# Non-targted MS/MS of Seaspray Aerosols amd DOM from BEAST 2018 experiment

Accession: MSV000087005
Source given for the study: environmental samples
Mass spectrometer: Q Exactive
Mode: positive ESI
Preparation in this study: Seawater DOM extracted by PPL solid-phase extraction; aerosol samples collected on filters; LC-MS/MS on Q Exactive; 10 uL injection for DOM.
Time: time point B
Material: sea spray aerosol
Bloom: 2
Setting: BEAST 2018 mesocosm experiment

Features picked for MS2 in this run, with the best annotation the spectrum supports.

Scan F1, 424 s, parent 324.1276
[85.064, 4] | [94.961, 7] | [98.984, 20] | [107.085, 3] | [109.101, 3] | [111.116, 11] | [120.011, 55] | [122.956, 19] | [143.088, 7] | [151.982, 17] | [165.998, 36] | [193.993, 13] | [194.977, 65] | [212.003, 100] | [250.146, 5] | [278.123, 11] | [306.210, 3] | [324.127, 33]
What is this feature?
Likely formula C13H25NO4S2 ([M+H]+, ion C13H26NO4S2+). Likely class: Carboxylic acids and derivatives.
Candidates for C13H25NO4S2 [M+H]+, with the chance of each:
- CCCCCCCCOC(=O)CSSCC(N)C(=O)O (in silico), p=14%
- CCCCC(CC)COC(=O)CSSCC(N)C(=O)O (in silico), p=5%
- none of these, p=81%
Peak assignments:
- 324.127 C13H26NO4S2+ precursor
- 278.123 C12H24NO2S2+ (loss of CH2O2)
- 250.146 C11H24NO3S+ (loss of C2H2OS)
- 212.003 C5H10NO4S2+
- 194.977 C5H7O4S2+
- 193.993 C5H8NO3S2+
- 165.998 C4H8NO2S2+
- 151.982 C3H6NO2S2+
- 143.088 C8H15S+
- 122.956 C2H3O2S2+
- 120.011 C3H6NO2S+
- 111.116 C8H15+
- 94.961 CH3OS2+
- 85.064 C5H9O+

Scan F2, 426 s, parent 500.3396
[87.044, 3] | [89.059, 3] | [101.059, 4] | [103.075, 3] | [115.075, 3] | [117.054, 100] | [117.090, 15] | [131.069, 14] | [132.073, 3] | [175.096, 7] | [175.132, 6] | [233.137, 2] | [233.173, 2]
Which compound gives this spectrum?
Likely formula C23H46O10 ([M+NH4]+, ion C23H50NO10+).
Candidates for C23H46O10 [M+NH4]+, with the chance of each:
- CC(O)COC(C)COC(C)COC(C)COC(C)COC(C)COC(C)COCC(=O)O (in silico), p=12%
- CC(CO)OCC(C)OCC(C)OCC(C)OCC(C)OCC(C)OCC(C)OCC(=O)O (in silico), p=4%
- CC(O)COC(C)COC(C)COC(C)COC(C)COC(C)COC(C)COC(=O)CO (in silico), p=3%
- none of these, p=81%
Peak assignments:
- 175.132 C9H19O3+
- 175.096 C8H15O4+
- 131.069 C6H11O3+
- 117.090 C6H13O2+
- 117.054 C5H9O3+

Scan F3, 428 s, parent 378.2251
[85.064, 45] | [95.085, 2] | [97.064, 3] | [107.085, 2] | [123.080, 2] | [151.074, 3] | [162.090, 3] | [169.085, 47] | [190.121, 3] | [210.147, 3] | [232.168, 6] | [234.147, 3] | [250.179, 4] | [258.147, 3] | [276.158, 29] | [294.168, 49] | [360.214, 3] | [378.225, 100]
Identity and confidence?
Ion formula C21H32NO5+; adduct and structure open.
Peak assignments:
- 378.225 C21H32NO5+ precursor
- 360.214 C21H30NO4+ (loss of H2O)
- 294.168 C16H24NO4+ (loss of C5H8O)
- 276.158 C16H22NO3+
- 258.147 C16H20NO2+
- 250.179 C15H24NO2+
- 234.147 C14H20NO2+
- 232.168 C15H22NO+
- 210.147 C12H20NO2+
- 190.121 C12H16NO+
- 169.085 C9H13O3+
- 162.090 C10H12NO+
- 151.074 C9H11O2+
- 123.080 C8H11O+
- 107.085 C8H11+
- 97.064 C6H9O+
- 95.085 C7H11+
- 85.064 C5H9O+

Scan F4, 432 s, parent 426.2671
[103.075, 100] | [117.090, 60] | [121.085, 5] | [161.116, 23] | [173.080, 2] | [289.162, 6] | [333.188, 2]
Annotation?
Likely formula C19H36O9 ([M+NH4]+, ion C19H40NO9+).
Peak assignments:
- 161.116 C8H17O3+
- 121.085 C5H13O3+
- 117.090 C6H13O2+
- 103.075 C5H11O2+

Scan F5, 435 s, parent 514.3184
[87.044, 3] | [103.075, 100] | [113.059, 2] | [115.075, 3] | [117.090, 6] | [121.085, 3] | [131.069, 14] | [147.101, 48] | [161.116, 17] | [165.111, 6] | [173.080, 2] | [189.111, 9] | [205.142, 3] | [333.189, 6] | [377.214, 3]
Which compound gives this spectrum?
Likely formula C23H44O11 ([M+NH4]+, ion C23H48NO11+).
Peak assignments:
- 189.111 C9H17O4+
- 165.111 C7H17O4+
- 161.116 C8H17O3+
- 147.101 C7H15O3+
- 131.069 C6H11O3+
- 117.090 C6H13O2+
- 103.075 C5H11O2+

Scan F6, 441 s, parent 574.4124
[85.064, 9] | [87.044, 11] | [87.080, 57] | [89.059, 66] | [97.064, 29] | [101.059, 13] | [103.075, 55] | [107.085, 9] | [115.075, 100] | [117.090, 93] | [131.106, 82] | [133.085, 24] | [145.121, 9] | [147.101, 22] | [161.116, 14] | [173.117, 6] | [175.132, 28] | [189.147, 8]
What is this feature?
Likely formula C27H56O11 ([M+NH4]+, ion C27H60NO11+).
Candidates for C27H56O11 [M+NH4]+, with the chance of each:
- CCCCOCCOCCOCCOCCOCCOCCOCCOCCOCCOCCOCCC, p=16%
- CCCCOCCOCCOCCOCCOCCOCCOCCOCCOCCOCCOC(C)C, p=7%
- none of these, p=77%
Peak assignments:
- 189.147 C10H21O3+
- 175.132 C9H19O3+
- 161.116 C8H17O3+
- 147.101 C7H15O3+
- 145.121 C8H17O2+
- 133.085 C6H13O3+
- 131.106 C7H15O2+
- 117.090 C6H13O2+
- 115.075 C6H11O2+
- 107.085 C8H11+
- 103.075 C5H11O2+
- 101.059 C5H9O2+
- 97.064 C6H9O+
- 89.059 C4H9O2+
- 87.080 C5H11O+
- 87.044 C4H7O2+
- 85.064 C5H9O+

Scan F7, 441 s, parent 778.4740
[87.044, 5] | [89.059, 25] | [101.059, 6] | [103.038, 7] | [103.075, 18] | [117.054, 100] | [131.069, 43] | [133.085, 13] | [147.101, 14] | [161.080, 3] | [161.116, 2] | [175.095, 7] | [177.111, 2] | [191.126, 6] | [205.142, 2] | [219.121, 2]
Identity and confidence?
Likely formula C35H68O17 ([M+NH4]+, ion C35H72NO17+). Likely class: Carboxylic acids and derivatives.
Candidates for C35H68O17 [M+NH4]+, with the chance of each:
- COC(=O)CCOCCOCCOCCOCCOCCOCCOCCOCCOCCOCCOCCOCCOCCC(=O)OC(C)(C)C, p=29%
- CCOC(=O)CCOCCOCCOCCOCCOCCOCCOCCOCCOCCOCCOCCOCCOCC(=O)OC(C)(C)C, p=15%
- CCOC(=O)COCCOCCOCCOCCOCCOCCOCCOCCOCCOCCOCCOCCOCCC(=O)OC(C)(C)C (in silico), p=4%
- none of these, p=52%
Peak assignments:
- 191.126 C9H19O4+
- 175.095 C8H15O4+
- 147.101 C7H15O3+
- 133.085 C6H13O3+
- 131.069 C6H11O3+
- 117.054 C5H9O3+
- 103.075 C5H11O2+
- 103.038 C4H7O3+
- 101.059 C5H9O2+
- 89.059 C4H9O2+
- 87.044 C4H7O2+

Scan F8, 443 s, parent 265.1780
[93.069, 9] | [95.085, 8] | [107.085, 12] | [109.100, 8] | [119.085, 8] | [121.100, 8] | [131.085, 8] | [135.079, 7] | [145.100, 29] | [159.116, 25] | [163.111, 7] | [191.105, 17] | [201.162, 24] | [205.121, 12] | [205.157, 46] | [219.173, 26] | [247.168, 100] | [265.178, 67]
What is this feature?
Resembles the [M+H]+ spectrum of parthenolide (C=C1C(=O)OC2C1CCC(C)=CCCC1(C)OC21, m/z 249.1485); the precursor differs by +CH4. That gives C16H24O3 ([M+H]+). The scaffold is a hypothesis.
Peak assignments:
- 265.178 C16H25O3+ precursor
- 247.168 C16H23O2+ (loss of H2O)
- 219.173 C15H23O+ (loss of CH2O2)
- 205.157 C14H21O+ (loss of C2H4O2)
- 205.121 C13H17O2+ (loss of C3H8O)
- 201.162 C15H21+ (loss of CH2O2 + H2O)
- 191.105 C12H15O2+ (loss of C4H10O)
- 163.111 C11H15O+
- 159.116 C12H15+
- 145.100 C11H13+
- 131.085 C10H11+
- 121.100 C9H13+
- 119.085 C9H11+
- 109.100 C8H13+
- 107.085 C8H11+
- 95.085 C7H11+
- 93.069 C7H9+

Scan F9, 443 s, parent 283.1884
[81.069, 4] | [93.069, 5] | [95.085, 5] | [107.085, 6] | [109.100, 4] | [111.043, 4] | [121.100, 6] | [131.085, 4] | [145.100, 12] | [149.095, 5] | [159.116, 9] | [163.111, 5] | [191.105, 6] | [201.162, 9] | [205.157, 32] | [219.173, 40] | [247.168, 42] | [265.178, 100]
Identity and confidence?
Likely formula C16H26O4 ([M+H]+, ion C16H27O4+).
Peak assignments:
- 265.178 C16H25O3+ (loss of H2O)
- 247.168 C16H23O2+ (loss of 2 H2O)
- 219.173 C15H23O+ (loss of CH2O2 + H2O)
- 205.157 C14H21O+ (loss of C2H6O3)
- 201.162 C15H21+ (loss of CH6O4)
- 163.111 C11H15O+
- 149.095 C10H13O+
- 145.100 C11H13+
- 121.100 C9H13+
- 111.043 C6H7O2+
- 109.100 C8H13+
- 107.085 C8H11+
- 95.085 C7H11+
- 93.069 C7H9+
- 81.069 C6H9+

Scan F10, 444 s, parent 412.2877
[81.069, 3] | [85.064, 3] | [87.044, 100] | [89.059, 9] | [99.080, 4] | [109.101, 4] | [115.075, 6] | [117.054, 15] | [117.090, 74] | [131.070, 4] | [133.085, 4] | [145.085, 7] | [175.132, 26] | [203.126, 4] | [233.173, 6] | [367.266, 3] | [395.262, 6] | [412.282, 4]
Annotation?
Likely formula C19H38O8 ([M+NH4]+, ion C19H42NO8+).
Candidates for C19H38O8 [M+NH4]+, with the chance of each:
- CC(O)COC(C)COC(C)COC(C)COC(C)COC(C)COC=O (in silico), p=14%
- CC(COC(C)COC(C)COC(C)COC(C)COC(C)CO)OC=O (in silico), p=6%
- none of these, p=80%
Peak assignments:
- 395.262 C19H39O8+ (loss of NH3)
- 233.173 C12H25O4+
- 175.132 C9H19O3+
- 145.085 C7H13O3+
- 133.085 C6H13O3+
- 117.090 C6H13O2+
- 117.054 C5H9O3+
- 115.075 C6H11O2+
- 89.059 C4H9O2+
- 87.044 C4H7O2+

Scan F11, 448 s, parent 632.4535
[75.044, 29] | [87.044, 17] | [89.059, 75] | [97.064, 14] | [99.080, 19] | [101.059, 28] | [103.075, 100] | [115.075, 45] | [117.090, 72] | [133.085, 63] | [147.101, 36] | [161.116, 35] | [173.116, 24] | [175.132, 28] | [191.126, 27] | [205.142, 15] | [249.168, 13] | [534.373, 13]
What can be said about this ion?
Likely formula C30H62O12 ([M+NH4]+, ion C30H66NO12+). Likely class: Organooxygen compounds.
Peak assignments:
- 249.168 C12H25O5+
- 205.142 C10H21O4+
- 191.126 C9H19O4+
- 175.132 C9H19O3+
- 173.116 C9H17O3+
- 161.116 C8H17O3+
- 147.101 C7H15O3+
- 133.085 C6H13O3+
- 117.090 C6H13O2+
- 115.075 C6H11O2+
- 103.075 C5H11O2+
- 101.059 C5H9O2+
- 99.080 C6H11O+
- 97.064 C6H9O+
- 89.059 C4H9O2+
- 87.044 C4H7O2+
- 75.044 C3H7O2+

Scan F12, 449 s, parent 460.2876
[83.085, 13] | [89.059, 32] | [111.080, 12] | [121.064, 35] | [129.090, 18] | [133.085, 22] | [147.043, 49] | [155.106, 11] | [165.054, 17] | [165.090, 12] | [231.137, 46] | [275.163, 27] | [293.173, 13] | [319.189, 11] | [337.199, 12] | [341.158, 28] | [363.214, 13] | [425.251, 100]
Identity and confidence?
Likely formula C23H38O8 ([M+NH4]+, ion C23H42NO8+). Likely class: Organooxygen compounds.
Peak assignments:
- 425.251 C23H37O7+ (loss of H2O + NH3)
- 363.214 C21H31O5+ (loss of C2H11NO3)
- 231.137 C15H19O2+
- 165.090 C10H13O2+
- 165.054 C9H9O3+
- 155.106 C9H15O2+
- 147.043 C9H7O2+
- 133.085 C6H13O3+
- 129.090 C7H13O2+
- 121.064 C8H9O+
- 111.080 C7H11O+
- 89.059 C4H9O2+
- 83.085 C6H11+

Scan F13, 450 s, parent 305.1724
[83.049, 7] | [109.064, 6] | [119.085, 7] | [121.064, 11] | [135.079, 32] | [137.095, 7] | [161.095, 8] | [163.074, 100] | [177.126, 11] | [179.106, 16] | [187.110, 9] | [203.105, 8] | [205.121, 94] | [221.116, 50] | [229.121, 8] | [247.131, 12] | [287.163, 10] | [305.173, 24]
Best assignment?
Ion formula C18H25O4+; adduct and structure open.
Peak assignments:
- 305.173 C18H25O4+ precursor
- 287.163 C18H23O3+ (loss of H2O)
- 247.131 C15H19O3+ (loss of C3H6O)
- 229.121 C15H17O2+ (loss of C3H8O2)
- 221.116 C13H17O3+ (loss of C5H8O)
- 205.121 C13H17O2+
- 203.105 C13H15O2+
- 187.110 C13H15O+
- 179.106 C11H15O2+
- 177.126 C12H17O+
- 163.074 C10H11O2+
- 161.095 C11H13O+
- 137.095 C9H13O+
- 135.079 C9H11O+
- 121.064 C8H9O+
- 119.085 C9H11+
- 109.064 C7H9O+
- 83.049 C5H7O+

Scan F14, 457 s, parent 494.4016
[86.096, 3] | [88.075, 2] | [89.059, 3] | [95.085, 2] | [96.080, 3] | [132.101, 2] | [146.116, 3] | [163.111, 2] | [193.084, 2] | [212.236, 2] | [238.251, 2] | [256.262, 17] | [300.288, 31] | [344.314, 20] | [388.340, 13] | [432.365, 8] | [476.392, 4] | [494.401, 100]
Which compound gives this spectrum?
Likely formula C26H55NO7 ([M+H]+, ion C26H56NO7+).
Candidates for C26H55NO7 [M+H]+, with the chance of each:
- CCCCCCCCCCCCN(CCOCCOCCO)CCOCCOCCOCCO (in silico), p=22%
- none of these, p=78%
Peak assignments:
- 494.401 C26H56NO7+ precursor
- 476.392 C26H54NO6+ (loss of H2O)
- 432.365 C24H50NO5+ (loss of C2H6O2)
- 388.340 C22H46NO4+
- 344.314 C20H42NO3+
- 300.288 C18H38NO2+
- 256.262 C16H34NO+
- 238.251 C16H32N+
- 212.236 C14H30N+
- 193.084 C11H13O3+
- 163.111 C11H15O+
- 146.116 C7H16NO2+
- 132.101 C6H14NO2+
- 96.080 C6H10N+
- 95.085 C7H11+
- 88.075 C4H10NO+
- 86.096 C5H12N+

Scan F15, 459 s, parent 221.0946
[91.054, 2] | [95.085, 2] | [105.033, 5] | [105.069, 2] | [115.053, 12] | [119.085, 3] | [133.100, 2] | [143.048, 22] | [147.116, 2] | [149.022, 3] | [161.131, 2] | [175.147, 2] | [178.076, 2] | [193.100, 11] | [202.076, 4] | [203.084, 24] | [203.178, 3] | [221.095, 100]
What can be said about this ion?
Ion formula C16H13O+; adduct and structure open.
Peak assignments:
- 221.095 C16H13O+ precursor
- 203.084 C16H11+ (loss of H2O)
- 202.076 C16H10+•
- 193.100 C15H13+ (loss of CO)
- 143.048 C10H7O+ (loss of C6H6)
- 115.053 C9H7+
- 105.069 C8H9+
- 105.033 C7H5O+
- 91.054 C7H7+

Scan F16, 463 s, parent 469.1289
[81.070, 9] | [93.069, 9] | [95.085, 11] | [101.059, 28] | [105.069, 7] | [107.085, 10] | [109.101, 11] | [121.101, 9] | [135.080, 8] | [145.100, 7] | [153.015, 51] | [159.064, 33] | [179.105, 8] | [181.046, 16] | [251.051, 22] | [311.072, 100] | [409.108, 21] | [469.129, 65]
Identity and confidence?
Likely formula C19H26O12 ([M+Na]+, ion C19H26NaO12+). Likely class: Carboxylic acids and derivatives.
Peak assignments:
- 469.129 C19H26NaO12+ precursor
- 409.108 C17H22NaO10+ (loss of C2H4O2)
- 311.072 C12H16NaO8+
- 251.051 C10H12NaO6+
- 181.046 C7H10NaO4+
- 179.105 C11H15O2+
- 159.064 C7H11O4+
- 153.015 C5H6NaO4+
- 145.100 C11H13+
- 135.080 C9H11O+
- 121.101 C9H13+
- 109.101 C8H13+
- 107.085 C8H11+
- 105.069 C8H9+
- 101.059 C5H9O2+
- 95.085 C7H11+
- 93.069 C7H9+
- 81.070 C6H9+

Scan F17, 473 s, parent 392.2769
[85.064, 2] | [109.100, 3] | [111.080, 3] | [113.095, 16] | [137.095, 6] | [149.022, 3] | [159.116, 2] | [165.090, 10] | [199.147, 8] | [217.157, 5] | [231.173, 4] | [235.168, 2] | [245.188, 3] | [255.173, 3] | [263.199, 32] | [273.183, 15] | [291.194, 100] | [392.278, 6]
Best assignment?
Tentative composition C23H38NO4+.
Peak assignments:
- 392.278 C23H38NO4+ precursor
- 291.194 C18H27O3+
- 273.183 C18H25O2+
- 263.199 C17H27O2+
- 217.157 C15H21O+
- 199.147 C15H19+
- 165.090 C10H13O2+
- 137.095 C9H13O+
- 113.095 C7H13O+

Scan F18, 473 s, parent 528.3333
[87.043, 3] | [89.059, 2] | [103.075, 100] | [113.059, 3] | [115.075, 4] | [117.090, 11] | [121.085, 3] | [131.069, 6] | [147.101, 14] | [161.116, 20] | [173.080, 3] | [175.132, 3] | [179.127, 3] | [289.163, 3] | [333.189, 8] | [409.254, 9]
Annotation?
Likely formula C24H46O11 ([M+NH4]+, ion C24H50NO11+).
Peak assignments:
- 161.116 C8H17O3+
- 147.101 C7H15O3+
- 131.069 C6H11O3+
- 117.090 C6H13O2+
- 103.075 C5H11O2+

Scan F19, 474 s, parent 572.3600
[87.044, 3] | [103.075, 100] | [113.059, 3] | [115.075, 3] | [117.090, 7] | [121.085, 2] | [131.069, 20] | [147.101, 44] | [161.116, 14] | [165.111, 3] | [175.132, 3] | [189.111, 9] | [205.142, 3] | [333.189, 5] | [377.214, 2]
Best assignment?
Likely formula C26H50O12 ([M+NH4]+, ion C26H54NO12+).
Candidates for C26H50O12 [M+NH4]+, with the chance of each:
- C#CCOCCOCCOCCOCCOCCOCCOCCOCCOCCOCCOCCOC, p=12%
- none of these, p=88%
Peak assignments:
- 189.111 C9H17O4+
- 161.116 C8H17O3+
- 147.101 C7H15O3+
- 131.069 C6H11O3+
- 117.090 C6H13O2+
- 103.075 C5H11O2+

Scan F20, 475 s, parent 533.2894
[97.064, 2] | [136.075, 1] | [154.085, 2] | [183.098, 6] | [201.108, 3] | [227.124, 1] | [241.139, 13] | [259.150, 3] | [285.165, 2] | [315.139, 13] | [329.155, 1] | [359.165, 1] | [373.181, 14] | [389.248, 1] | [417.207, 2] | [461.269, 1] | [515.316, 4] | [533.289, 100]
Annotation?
Likely formula C24H46O11 ([M+Na]+, ion C24H46NaO11+).
Peak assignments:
- 533.289 C24H46NaO11+ precursor
- 461.269 C21H42NaO9+ (loss of C3H4O2)
- 417.207 C18H34NaO9+
- 389.248 C18H38NaO7+
- 373.181 C16H30NaO8+
- 359.165 C15H28NaO8+
- 329.155 C14H26NaO7+
- 315.139 C13H24NaO7+
- 285.165 C13H26NaO5+
- 259.150 C11H24NaO5+
- 241.139 C11H22NaO4+
- 227.124 C10H20NaO4+
- 201.108 C8H18NaO4+
- 183.098 C8H16NaO3+
- 97.064 C6H9O+

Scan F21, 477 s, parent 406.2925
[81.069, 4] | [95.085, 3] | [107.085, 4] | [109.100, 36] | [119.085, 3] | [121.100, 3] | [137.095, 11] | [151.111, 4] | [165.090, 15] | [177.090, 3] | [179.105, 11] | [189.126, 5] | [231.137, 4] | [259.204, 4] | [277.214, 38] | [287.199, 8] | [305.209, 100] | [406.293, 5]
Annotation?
Ion formula C24H40NO4+; adduct and structure open.
Peak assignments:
- 406.293 C24H40NO4+ precursor
- 305.209 C19H29O3+
- 287.199 C19H27O2+
- 277.214 C18H29O2+
- 259.204 C18H27O+
- 231.137 C15H19O2+
- 189.126 C13H17O+
- 179.105 C11H15O2+
- 165.090 C10H13O2+
- 151.111 C10H15O+
- 137.095 C9H13O+
- 109.100 C8H13+
- 107.085 C8H11+
- 81.069 C6H9+

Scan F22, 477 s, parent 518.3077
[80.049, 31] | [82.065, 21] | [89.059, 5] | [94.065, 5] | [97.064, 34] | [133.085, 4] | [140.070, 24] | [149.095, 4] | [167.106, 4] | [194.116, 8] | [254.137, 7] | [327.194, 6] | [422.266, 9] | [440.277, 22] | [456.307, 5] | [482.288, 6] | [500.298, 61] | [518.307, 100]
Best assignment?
Ion formula C29H44NO7+; adduct and structure open.
Peak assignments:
- 518.307 C29H44NO7+ precursor
- 500.298 C29H42NO6+ (loss of H2O)
- 482.288 C29H40NO5+ (loss of 2 H2O)
- 456.307 C28H42NO4+ (loss of CH2O3)
- 440.277 C27H38NO4+ (loss of C2H6O3)
- 422.266 C27H36NO3+ (loss of C2H8O4)
- 327.194 C21H27O3+
- 254.137 C13H20NO4+
- 194.116 C11H16NO2+
- 167.106 C10H15O2+
- 149.095 C10H13O+
- 140.070 C7H10NO2+
- 97.064 C6H9O+
- 94.065 C6H8N+
- 82.065 C5H8N+
- 80.049 C5H6N+

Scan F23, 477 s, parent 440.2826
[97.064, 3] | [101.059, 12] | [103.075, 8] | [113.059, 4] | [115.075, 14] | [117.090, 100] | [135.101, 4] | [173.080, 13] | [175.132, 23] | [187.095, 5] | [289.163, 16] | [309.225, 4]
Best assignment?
Likely formula C20H38O9 ([M+NH4]+, ion C20H42NO9+).
Peak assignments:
- 187.095 C9H15O4+
- 175.132 C9H19O3+
- 173.080 C8H13O4+
- 117.090 C6H13O2+
- 115.075 C6H11O2+
- 103.075 C5H11O2+
- 101.059 C5H9O2+

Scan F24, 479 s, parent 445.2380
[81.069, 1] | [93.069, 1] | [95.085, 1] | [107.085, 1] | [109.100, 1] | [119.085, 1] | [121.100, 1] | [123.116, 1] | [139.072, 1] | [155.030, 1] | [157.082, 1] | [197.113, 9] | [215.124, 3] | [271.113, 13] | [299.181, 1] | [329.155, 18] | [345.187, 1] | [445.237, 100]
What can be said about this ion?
Likely formula C20H38O9 ([M+Na]+, ion C20H38NaO9+). This ion alone may not settle the call.
Peak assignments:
- 445.237 C20H38NaO9+ precursor
- 345.187 C15H30NaO7+
- 329.155 C14H26NaO7+
- 299.181 C14H28NaO5+
- 271.113 C11H20NaO6+
- 215.124 C9H20NaO4+
- 197.113 C9H18NaO3+
- 157.082 C6H14NaO3+
- 139.072 C6H12NaO2+
- 109.100 C8H13+
- 95.085 C7H11+
- 81.069 C6H9+

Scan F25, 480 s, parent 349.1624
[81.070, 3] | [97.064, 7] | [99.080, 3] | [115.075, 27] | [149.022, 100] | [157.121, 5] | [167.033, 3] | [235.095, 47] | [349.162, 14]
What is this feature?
Ion formula C19H25O6+; adduct and structure open.
Peak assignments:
- 349.162 C19H25O6+ precursor
- 235.095 C13H15O4+
- 157.121 C9H17O2+
- 149.022 C8H5O3+
- 115.075 C6H11O2+
- 97.064 C6H9O+

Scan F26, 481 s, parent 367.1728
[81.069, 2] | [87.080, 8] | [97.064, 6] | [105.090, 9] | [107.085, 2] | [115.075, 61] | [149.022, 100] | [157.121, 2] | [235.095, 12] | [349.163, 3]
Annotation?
Ion formula C19H27O7+; adduct and structure open.
Peak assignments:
- 235.095 C13H15O4+
- 149.022 C8H5O3+
- 115.075 C6H11O2+
- 105.090 C5H13O2+
- 97.064 C6H9O+
- 87.080 C5H11O+

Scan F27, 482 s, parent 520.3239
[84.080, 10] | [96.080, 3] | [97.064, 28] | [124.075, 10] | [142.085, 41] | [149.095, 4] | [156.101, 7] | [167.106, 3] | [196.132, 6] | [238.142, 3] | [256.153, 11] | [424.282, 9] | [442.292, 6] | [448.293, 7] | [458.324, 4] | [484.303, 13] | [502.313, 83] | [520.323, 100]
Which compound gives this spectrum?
Ion formula C29H46NO7+; adduct and structure open.
Peak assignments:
- 520.323 C29H46NO7+ precursor
- 502.313 C29H44NO6+ (loss of H2O)
- 484.303 C29H42NO5+ (loss of 2 H2O)
- 458.324 C28H44NO4+ (loss of CH2O3)
- 442.292 C27H40NO4+ (loss of C2H6O3)
- 424.282 C27H38NO3+ (loss of C2H8O4)
- 256.153 C13H22NO4+
- 238.142 C13H20NO3+
- 196.132 C11H18NO2+
- 156.101 C8H14NO2+
- 149.095 C10H13O+
- 142.085 C7H12NO2+
- 124.075 C7H10NO+
- 97.064 C6H9O+
- 96.080 C6H10N+
- 84.080 C5H10N+

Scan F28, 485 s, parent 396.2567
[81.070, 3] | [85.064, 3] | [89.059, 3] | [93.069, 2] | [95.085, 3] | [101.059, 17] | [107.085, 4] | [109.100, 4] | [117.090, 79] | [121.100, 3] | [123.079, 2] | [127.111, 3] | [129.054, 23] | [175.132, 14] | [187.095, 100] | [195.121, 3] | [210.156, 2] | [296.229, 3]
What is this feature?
Likely formula C18H34O8 ([M+NH4]+, ion C18H38NO8+).
Peak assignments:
- 187.095 C9H15O4+
- 175.132 C9H19O3+
- 129.054 C6H9O3+
- 117.090 C6H13O2+
- 101.059 C5H9O2+

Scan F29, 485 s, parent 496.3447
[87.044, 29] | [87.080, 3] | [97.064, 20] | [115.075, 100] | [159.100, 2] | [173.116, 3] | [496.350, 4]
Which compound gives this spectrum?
Likely formula C24H46O9 ([M+NH4]+, ion C24H50NO9+).
Peak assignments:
- 496.350 C24H50NO9+ precursor
- 115.075 C6H11O2+
- 97.064 C6H9O+
- 87.044 C4H7O2+
